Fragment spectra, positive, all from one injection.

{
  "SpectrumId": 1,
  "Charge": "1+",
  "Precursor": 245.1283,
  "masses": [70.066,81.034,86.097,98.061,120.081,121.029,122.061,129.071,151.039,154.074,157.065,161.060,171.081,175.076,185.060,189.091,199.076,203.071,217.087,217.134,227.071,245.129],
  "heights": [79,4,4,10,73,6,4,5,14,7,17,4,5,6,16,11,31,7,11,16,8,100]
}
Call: Composition C14H17N2O2+; not identified further. Estimated probability 1.00. Retention time: 11.6 min.
Annotated peaks: 245.129 C14H17N2O2+ (precursor) | 217.134 C13H17N2O+ (CO lost) | 199.076 C13H11O2+ (CH6N2 lost) | 189.091 C12H13O2+ (C2H4N2 lost) | 185.060 C12H9O2+ (C2H8N2 lost) | 175.076 C11H11O2+ (C3H6N2 lost) | 171.081 C12H11O+ (C2H6N2O lost) | 161.060 C10H9O2+ (C4H8N2 lost) | 157.065 C11H9O+ (C3H8N2O lost) | 129.071 C10H9+ | 122.061 C7H8NO+ | 121.029 C7H5O2+ | 120.081 C8H10N+ | 98.061 C5H8NO+ | 86.097 C5H12N+ | 81.034 C5H5O+ | 70.066 C4H8N+

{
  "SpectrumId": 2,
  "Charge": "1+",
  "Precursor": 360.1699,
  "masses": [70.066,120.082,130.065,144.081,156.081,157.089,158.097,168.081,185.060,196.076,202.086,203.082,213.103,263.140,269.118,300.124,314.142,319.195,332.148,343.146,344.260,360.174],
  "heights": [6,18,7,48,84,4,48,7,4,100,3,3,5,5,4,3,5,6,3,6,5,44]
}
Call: Ion C22H22N3O2+, likely [M+H]+ of C22H21N3O2; structure open. Estimated probability 0.99. Retention time: 11.6 min.
Annotated peaks: 360.174 C22H22N3O2+ (precursor) | 343.146 C22H19N2O2+ (NH3 lost) | 213.103 C13H13N2O+ | 196.076 C13H10NO+ | 185.060 C12H9O2+ | 168.081 C12H10N+ | 158.097 C11H12N+ | 156.081 C11H10N+ | 144.081 C10H10N+ | 130.065 C9H8N+ | 120.082 C8H10N+ | 70.066 C4H8N+
Ranked candidates for C22H21N3O2 [M+H]+: 0.46 Penicimine A, CC1c2[nH]c3ccccc3c2CC2C(=O)NC(Cc3ccccc3)C(=O)N21 | 0.54 other

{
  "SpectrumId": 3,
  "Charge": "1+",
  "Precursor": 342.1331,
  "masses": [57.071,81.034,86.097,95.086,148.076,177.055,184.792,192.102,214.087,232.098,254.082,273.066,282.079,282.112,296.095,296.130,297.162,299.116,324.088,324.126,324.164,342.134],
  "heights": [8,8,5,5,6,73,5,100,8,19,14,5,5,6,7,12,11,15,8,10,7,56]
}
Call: Ion C19H20NO5+, likely [M+H]+ of C19H19NO5; structure open. Estimated probability 0.71. Retention time: 11.7 min.
Annotated peaks: 342.134 C19H20NO5+ (precursor) | 299.116 C17H17NO4+• | 296.130 C18H18NO3+ (CH2O2 lost) | 254.082 C15H12NO3+ (C4H8O2 lost) | 232.098 C13H14NO3+ | 214.087 C13H12NO2+ | 192.102 C11H14NO2+ | 177.055 C10H9O3+ | 148.076 C9H10NO+ | 95.086 C7H11+ | 86.097 C5H12N+ | 81.034 C5H5O+ | 57.071 C4H9+

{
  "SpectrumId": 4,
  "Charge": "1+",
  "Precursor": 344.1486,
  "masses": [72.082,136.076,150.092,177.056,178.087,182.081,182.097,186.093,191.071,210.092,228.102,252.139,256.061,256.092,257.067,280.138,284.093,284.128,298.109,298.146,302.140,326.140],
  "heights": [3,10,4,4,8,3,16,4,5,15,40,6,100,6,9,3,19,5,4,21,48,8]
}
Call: Ion C19H22NO5+, likely [M+H]+ of C19H21NO5; structure open. Estimated probability 0.73. Retention time: 11.7 min.
Annotated peaks: 326.140 C19H20NO4+ (H2O lost) | 302.140 C17H20NO4+ (C2H2O lost) | 298.146 C18H20NO3+ (CH2O2 lost) | 284.093 C16H14NO4+ (C3H8O lost) | 256.061 C14H10NO4+ (C5H12O lost) | 252.139 C17H18NO+ (C2H4O4 lost) | 228.102 C14H14NO2+ | 210.092 C14H12NO+ | 191.071 C11H11O3+ | 182.097 C13H12N+ | 178.087 C10H12NO2+ | 136.076 C8H10NO+

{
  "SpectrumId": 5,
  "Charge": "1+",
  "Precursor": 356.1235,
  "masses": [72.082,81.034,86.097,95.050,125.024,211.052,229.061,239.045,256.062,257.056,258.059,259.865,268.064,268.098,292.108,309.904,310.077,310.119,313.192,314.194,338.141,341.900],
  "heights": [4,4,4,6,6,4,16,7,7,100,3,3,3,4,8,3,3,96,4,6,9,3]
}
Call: C18H18N3O5+ fits the precursor and fragments; [M+H]+ of C18H17N3O5. Structure not assigned. Retention time: 11.7 min.
Annotated peaks: 310.119 C17H16N3O3+ (CH2O2 lost) | 257.056 C13H9N2O4+ (C5H9NO lost) | 256.062 C14H10NO4+ | 239.045 C13H7N2O3+ | 229.061 C12H9N2O3+ | 125.024 C6H5O3+ | 95.050 C6H7O+

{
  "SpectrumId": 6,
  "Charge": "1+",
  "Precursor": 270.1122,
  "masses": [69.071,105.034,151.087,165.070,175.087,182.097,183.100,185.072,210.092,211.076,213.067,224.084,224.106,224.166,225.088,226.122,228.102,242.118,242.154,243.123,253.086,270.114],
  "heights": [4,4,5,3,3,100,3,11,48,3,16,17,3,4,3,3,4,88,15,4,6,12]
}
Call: Composition C16H16NO3+; not identified further. Estimated probability 1.00. Retention time: 11.7 min.
Annotated peaks: 270.114 C16H16NO3+ (precursor) | 253.086 C16H13O3+ (NH3 lost) | 242.118 C15H16NO2+ (CO lost) | 224.084 C15H12O2+• | 210.092 C14H12NO+ (C2H4O2 lost) | 182.097 C13H12N+ (C3H4O3 lost)

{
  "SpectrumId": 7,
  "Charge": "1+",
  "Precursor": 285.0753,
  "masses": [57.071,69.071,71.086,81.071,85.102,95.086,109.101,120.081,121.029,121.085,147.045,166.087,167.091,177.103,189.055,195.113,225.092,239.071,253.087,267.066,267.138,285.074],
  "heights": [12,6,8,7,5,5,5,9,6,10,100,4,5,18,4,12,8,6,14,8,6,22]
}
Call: Ion C16H13O5+, likely [M+H]+ of C16H12O5; structure open. Estimated probability 0.78. Retention time: 11.7 min.
Annotated peaks: 285.074 C16H13O5+ (precursor) | 267.066 C16H11O4+ (H2O lost) | 239.071 C15H11O3+ (CH2O2 lost) | 189.055 C11H9O3+ (C5H4O2 lost) | 147.045 C9H7O2+ | 121.029 C7H5O2+

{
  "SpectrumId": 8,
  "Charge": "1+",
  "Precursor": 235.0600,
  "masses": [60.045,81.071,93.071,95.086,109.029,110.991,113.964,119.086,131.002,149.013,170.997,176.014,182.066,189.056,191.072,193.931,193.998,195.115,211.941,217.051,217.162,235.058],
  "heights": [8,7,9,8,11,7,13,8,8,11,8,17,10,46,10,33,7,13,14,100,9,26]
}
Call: Composition C12H11O5+; not identified further. Estimated probability 0.98. Retention time: 11.7 min.
Annotated peaks: 217.051 C12H9O4+ (H2O lost) | 191.072 C11H11O3+ (CO2 lost) | 189.056 C11H9O3+ (CH2O2 lost) | 119.086 C9H11+ | 109.029 C6H5O2+

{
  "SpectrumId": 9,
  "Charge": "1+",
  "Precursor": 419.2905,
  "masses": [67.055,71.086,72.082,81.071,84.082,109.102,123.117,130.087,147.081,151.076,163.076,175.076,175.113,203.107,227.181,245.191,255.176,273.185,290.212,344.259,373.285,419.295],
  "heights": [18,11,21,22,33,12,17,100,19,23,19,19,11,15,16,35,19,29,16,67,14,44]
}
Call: Ion C24H39N2O4+, likely [M+H]+ of C24H38N2O4; structure open. Estimated probability 0.85. Retention time: 11.7 min.
Annotated peaks: 419.295 C24H39N2O4+ (precursor) | 344.259 C22H34NO2+ (C2H5NO2 lost) | 290.212 C18H28NO2+ | 273.185 C18H25O2+ | 255.176 C18H23O+ | 245.191 C17H25O+ | 227.181 C17H23+ | 203.107 C13H15O2+ | 175.113 C12H15O+ | 175.076 C11H11O2+ | 163.076 C10H11O2+ | 151.076 C9H11O2+ | 147.081 C10H11O+ | 130.087 C6H12NO2+ | 123.117 C9H15+ | 109.102 C8H13+ | 84.082 C5H10N+ | 81.071 C6H9+ | 72.082 C4H10N+ | 71.086 C5H11+ | 67.055 C5H7+

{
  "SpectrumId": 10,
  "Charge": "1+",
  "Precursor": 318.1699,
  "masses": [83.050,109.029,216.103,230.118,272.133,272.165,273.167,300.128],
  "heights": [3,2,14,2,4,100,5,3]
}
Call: Composition C18H24NO4+; not identified further. Estimated probability 1.00. Retention time: 11.8 min.
Annotated peaks: 272.165 C17H22NO2+ (CH2O2 lost) | 216.103 C13H14NO2+

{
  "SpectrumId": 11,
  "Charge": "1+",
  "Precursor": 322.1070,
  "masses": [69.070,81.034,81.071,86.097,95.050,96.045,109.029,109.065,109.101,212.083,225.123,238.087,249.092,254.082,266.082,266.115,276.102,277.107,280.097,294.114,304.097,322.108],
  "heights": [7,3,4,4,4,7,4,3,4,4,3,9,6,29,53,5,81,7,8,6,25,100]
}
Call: Composition C19H16NO4+; not identified further. Estimated probability 0.98. Retention time: 11.9 min.
Annotated peaks: 322.108 C19H16NO4+ (precursor) | 304.097 C19H14NO3+ (H2O lost) | 294.114 C18H16NO3+ (CO lost) | 280.097 C17H14NO3+ (C2H2O lost) | 276.102 C18H14NO2+ (CH2O2 lost) | 266.082 C16H12NO3+ (C3H4O lost) | 254.082 C15H12NO3+ (C4H4O lost) | 249.092 C17H13O2+ (C2H3NO2 lost) | 238.087 C15H12NO2+ (C4H4O2 lost) | 109.065 C7H9O+ | 109.029 C6H5O2+ | 96.045 C5H6NO+ | 95.050 C6H7O+ | 81.071 C6H9+ | 81.034 C5H5O+ | 69.070 C5H9+

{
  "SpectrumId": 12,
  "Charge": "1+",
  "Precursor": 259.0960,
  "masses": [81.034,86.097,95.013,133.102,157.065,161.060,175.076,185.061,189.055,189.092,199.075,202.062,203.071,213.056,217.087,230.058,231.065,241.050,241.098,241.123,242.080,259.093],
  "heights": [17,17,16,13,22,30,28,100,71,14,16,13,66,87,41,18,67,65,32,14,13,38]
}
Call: Formula only (level 4): ion C15H15O4+; adduct uncertain. Retention time: 11.9 min.
Annotated peaks: 231.065 C13H11O4+ (C2H4 lost) | 230.058 C13H10O4+• | 217.087 C13H13O3+ (C2H2O lost) | 213.056 C13H9O3+ (C2H6O lost) | 203.071 C12H11O3+ (C3H4O lost) | 199.075 C13H11O2+ (C2H4O2 lost) | 189.092 C12H13O2+ (C3H2O2 lost) | 189.055 C11H9O3+ (C4H6O lost) | 185.061 C12H9O2+ (C3H6O2 lost) | 175.076 C11H11O2+ (C4H4O2 lost) | 161.060 C10H9O2+ (C5H6O2 lost) | 157.065 C11H9O+ | 95.013 C5H3O2+ | 81.034 C5H5O+

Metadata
Source given for the study: cereal vinegar sediment (food)
Instrument: Q Exactive HF-X
Material: cereal vinegar sediment
Method: positive mode, HSS T3, Q Exactive HF-X
Extract: 80% methanol
Project: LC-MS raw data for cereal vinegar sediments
Tags: cereal vinegar sediment, LC-MS
Repository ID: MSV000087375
